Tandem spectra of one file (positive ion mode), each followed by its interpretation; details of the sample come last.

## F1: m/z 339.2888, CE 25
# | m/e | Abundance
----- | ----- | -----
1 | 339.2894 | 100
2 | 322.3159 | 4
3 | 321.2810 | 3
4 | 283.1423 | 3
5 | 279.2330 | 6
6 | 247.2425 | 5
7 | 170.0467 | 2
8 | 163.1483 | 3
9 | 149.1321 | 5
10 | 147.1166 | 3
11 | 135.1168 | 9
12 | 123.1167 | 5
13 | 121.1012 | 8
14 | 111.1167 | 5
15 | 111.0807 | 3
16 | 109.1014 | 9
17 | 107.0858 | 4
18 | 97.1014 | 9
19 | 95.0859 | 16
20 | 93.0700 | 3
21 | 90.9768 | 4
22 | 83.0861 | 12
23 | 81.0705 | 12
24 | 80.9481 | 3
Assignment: C21H39O3+; most likely C21H40O4 as [M+H-H2O]+. No structure assigned. RT = 1428 s.
Assigned peaks: m/z 81.0705 C6H9+ | m/z 83.0861 C6H11+ | m/z 93.0700 C7H9+ | m/z 95.0859 C7H11+ | m/z 97.1014 C7H13+ | m/z 107.0858 C8H11+ | m/z 109.1014 C8H13+ | m/z 111.0807 C7H11O+ | m/z 111.1167 C8H15+ | m/z 121.1012 C9H13+ | m/z 123.1167 C9H15+ | m/z 135.1168 C10H15+ | m/z 147.1166 C11H15+ (C10H24O3 lost) | m/z 149.1321 C11H17+ (C10H22O3 lost) | m/z 163.1483 C12H19+ (C9H20O3 lost) | m/z 247.2425 C18H31+ (C3H8O3 lost) | m/z 279.2330 C18H31O2+ (C3H8O lost) | m/z 339.2894 C21H39O3+ precursor

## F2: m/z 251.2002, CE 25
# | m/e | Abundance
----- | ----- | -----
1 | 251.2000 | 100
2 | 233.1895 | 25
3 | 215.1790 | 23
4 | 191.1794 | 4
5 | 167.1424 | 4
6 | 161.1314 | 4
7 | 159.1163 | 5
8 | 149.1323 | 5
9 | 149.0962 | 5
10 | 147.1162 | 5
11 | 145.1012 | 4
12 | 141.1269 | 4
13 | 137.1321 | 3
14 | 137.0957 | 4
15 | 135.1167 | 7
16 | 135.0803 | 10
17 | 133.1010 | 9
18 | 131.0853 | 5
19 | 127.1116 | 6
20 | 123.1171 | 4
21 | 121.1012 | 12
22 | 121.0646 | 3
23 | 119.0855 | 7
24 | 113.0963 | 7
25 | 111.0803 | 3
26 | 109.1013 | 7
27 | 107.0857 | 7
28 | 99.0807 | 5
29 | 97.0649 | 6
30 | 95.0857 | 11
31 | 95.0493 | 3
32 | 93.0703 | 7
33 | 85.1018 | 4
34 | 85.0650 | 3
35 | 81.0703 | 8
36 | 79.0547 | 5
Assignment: Composition C16H27O2+; not identified further. RT = 1428 s.
Assigned peaks: m/z 79.0547 C6H7+ (C10H20O2 lost) | m/z 81.0703 C6H9+ (C10H18O2 lost) | m/z 85.0650 C5H9O+ (C11H18O lost) | m/z 85.1018 C6H13+ (C10H14O2 lost) | m/z 93.0703 C7H9+ (C9H18O2 lost) | m/z 95.0493 C6H7O+ (C10H20O lost) | m/z 95.0857 C7H11+ (C9H16O2 lost) | m/z 97.0649 C6H9O+ (C10H18O lost) | m/z 99.0807 C6H11O+ (C10H16O lost) | m/z 107.0857 C8H11+ (C8H16O2 lost) | m/z 109.1013 C8H13+ (C8H14O2 lost) | m/z 111.0803 C7H11O+ (C9H16O lost) | m/z 113.0963 C7H13O+ (C9H14O lost) | m/z 119.0855 C9H11+ (C7H16O2 lost) | m/z 121.0646 C8H9O+ (C8H18O lost) | m/z 121.1012 C9H13+ (C7H14O2 lost) | m/z 123.1171 C9H15+ (C7H12O2 lost) | m/z 127.1116 C8H15O+ (C8H12O lost) | m/z 131.0853 C10H11+ (C6H16O2 lost) | m/z 133.1010 C10H13+ (C6H14O2 lost) | m/z 135.0803 C9H11O+ (C7H16O lost) | m/z 135.1167 C10H15+ (C6H12O2 lost) | m/z 137.0957 C9H13O+ (C7H14O lost) | m/z 137.1321 C10H17+ (C6H10O2 lost) | m/z 141.1269 C9H17O+ (C7H10O lost) | m/z 147.1162 C11H15+ (C5H12O2 lost) | m/z 149.0962 C10H13O+ (C6H14O lost) | m/z 149.1323 C11H17+ (C5H10O2 lost) | m/z 167.1424 C11H19O+ (C5H8O lost) | m/z 191.1794 C14H23+ (C2H4O2 lost) | m/z 215.1790 C16H23+ (2 H2O lost) | m/z 233.1895 C16H25O+ (H2O lost) | m/z 251.2000 C16H27O2+ precursor

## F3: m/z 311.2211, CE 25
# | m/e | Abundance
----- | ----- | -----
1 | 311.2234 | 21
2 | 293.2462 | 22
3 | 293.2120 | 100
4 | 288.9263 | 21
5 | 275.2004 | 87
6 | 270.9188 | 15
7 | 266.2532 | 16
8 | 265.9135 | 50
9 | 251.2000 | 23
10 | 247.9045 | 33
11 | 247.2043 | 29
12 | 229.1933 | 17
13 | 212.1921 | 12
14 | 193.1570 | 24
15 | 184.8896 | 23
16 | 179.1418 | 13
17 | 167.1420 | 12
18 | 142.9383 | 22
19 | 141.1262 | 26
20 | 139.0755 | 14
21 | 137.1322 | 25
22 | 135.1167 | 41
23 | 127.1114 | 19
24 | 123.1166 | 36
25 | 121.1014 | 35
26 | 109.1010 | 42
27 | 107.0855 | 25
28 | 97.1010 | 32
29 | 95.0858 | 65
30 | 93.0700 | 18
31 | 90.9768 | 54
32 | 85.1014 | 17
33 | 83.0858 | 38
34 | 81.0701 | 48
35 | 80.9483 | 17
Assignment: Composition C18H31O4+; not identified further. RT = 1429 s.
Assigned peaks: m/z 81.0701 C6H9+ | m/z 83.0858 C6H11+ | m/z 85.1014 C6H13+ | m/z 93.0700 C7H9+ | m/z 95.0858 C7H11+ | m/z 97.1010 C7H13+ | m/z 107.0855 C8H11+ | m/z 109.1010 C8H13+ | m/z 121.1014 C9H13+ (C9H18O4 lost) | m/z 123.1166 C9H15+ (C9H16O4 lost) | m/z 127.1114 C8H15O+ (C10H16O3 lost) | m/z 135.1167 C10H15+ (C8H16O4 lost) | m/z 137.1322 C10H17+ (C8H14O4 lost) | m/z 139.0755 C8H11O2+ (C10H20O2 lost) | m/z 251.2000 C16H27O2+ (C2H4O2 lost) | m/z 275.2004 C18H27O2+ (2 H2O lost) | m/z 293.2120 C18H29O3+ (H2O lost) | m/z 311.2234 C18H31O4+ precursor

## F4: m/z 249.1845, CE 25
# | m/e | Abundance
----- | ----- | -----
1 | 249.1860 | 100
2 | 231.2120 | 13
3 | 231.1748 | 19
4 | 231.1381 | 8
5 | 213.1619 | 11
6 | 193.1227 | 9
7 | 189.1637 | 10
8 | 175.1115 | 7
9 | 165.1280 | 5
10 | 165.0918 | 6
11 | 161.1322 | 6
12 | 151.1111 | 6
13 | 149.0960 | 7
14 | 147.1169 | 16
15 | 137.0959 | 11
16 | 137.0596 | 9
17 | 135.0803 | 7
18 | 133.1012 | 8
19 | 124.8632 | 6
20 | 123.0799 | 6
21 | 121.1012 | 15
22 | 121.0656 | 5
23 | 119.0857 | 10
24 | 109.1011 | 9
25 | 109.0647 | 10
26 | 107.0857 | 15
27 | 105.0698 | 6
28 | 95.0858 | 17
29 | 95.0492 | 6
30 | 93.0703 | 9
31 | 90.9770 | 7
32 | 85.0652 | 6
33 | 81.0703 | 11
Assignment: Composition C16H25O2+; not identified further. RT = 1429 s.
Assigned peaks: m/z 81.0703 C6H9+ (C10H16O2 lost) | m/z 85.0652 C5H9O+ (C11H16O lost) | m/z 93.0703 C7H9+ (C9H16O2 lost) | m/z 95.0492 C6H7O+ (C10H18O lost) | m/z 95.0858 C7H11+ (C9H14O2 lost) | m/z 105.0698 C8H9+ (C8H16O2 lost) | m/z 107.0857 C8H11+ (C8H14O2 lost) | m/z 109.0647 C7H9O+ (C9H16O lost) | m/z 109.1011 C8H13+ (C8H12O2 lost) | m/z 119.0857 C9H11+ (C7H14O2 lost) | m/z 121.0656 C8H9O+ (C8H16O lost) | m/z 121.1012 C9H13+ (C7H12O2 lost) | m/z 123.0799 C8H11O+ (C8H14O lost) | m/z 133.1012 C10H13+ (C6H12O2 lost) | m/z 135.0803 C9H11O+ (C7H14O lost) | m/z 137.0596 C8H9O2+ (C8H16 lost) | m/z 137.0959 C9H13O+ (C7H12O lost) | m/z 147.1169 C11H15+ (C5H10O2 lost) | m/z 149.0960 C10H13O+ (C6H12O lost) | m/z 151.1111 C10H15O+ (C6H10O lost) | m/z 161.1322 C12H17+ (C4H8O2 lost) | m/z 165.0918 C10H13O2+ (C6H12 lost) | m/z 165.1280 C11H17O+ (C5H8O lost) | m/z 175.1115 C12H15O+ (C4H10O lost) | m/z 189.1637 C14H21+ (C2H4O2 lost) | m/z 193.1227 C12H17O2+ (C4H8 lost) | m/z 231.1748 C16H23O+ (H2O lost) | m/z 249.1860 C16H25O2+ precursor

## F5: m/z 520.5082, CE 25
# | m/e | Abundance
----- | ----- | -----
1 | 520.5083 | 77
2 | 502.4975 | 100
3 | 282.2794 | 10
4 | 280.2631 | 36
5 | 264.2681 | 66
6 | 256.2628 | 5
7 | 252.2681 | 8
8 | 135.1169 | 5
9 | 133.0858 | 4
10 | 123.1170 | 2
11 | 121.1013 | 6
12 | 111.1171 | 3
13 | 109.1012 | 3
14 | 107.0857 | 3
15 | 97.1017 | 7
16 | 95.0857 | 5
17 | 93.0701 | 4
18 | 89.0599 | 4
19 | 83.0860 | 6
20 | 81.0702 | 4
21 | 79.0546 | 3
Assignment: Cer 18:1;O2/16:0, C34H67NO3, [M+H-H2O]+; ceramide by its class-specific fragments. RT = 1429 s.
Assigned peaks: m/z 81.0702 C6H9+ | m/z 83.0860 C6H11+ | m/z 95.0857 C7H11+ | m/z 97.1017 C7H13+ | m/z 121.1013 C9H13+ | m/z 135.1169 C10H15+ | m/z 252.2681 C17H34N+ | m/z 256.2628 C16H34NO+ | m/z 264.2681 C18H34N+ | m/z 280.2631 C18H34NO+ | m/z 282.2794 C18H36NO+ | m/z 502.4975 C34H64NO+ (H2O lost) | m/z 520.5083 C34H66NO2+ precursor

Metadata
Organism: Homo sapiens
MS platform: ABI Sciex 6600 TripleTOF
This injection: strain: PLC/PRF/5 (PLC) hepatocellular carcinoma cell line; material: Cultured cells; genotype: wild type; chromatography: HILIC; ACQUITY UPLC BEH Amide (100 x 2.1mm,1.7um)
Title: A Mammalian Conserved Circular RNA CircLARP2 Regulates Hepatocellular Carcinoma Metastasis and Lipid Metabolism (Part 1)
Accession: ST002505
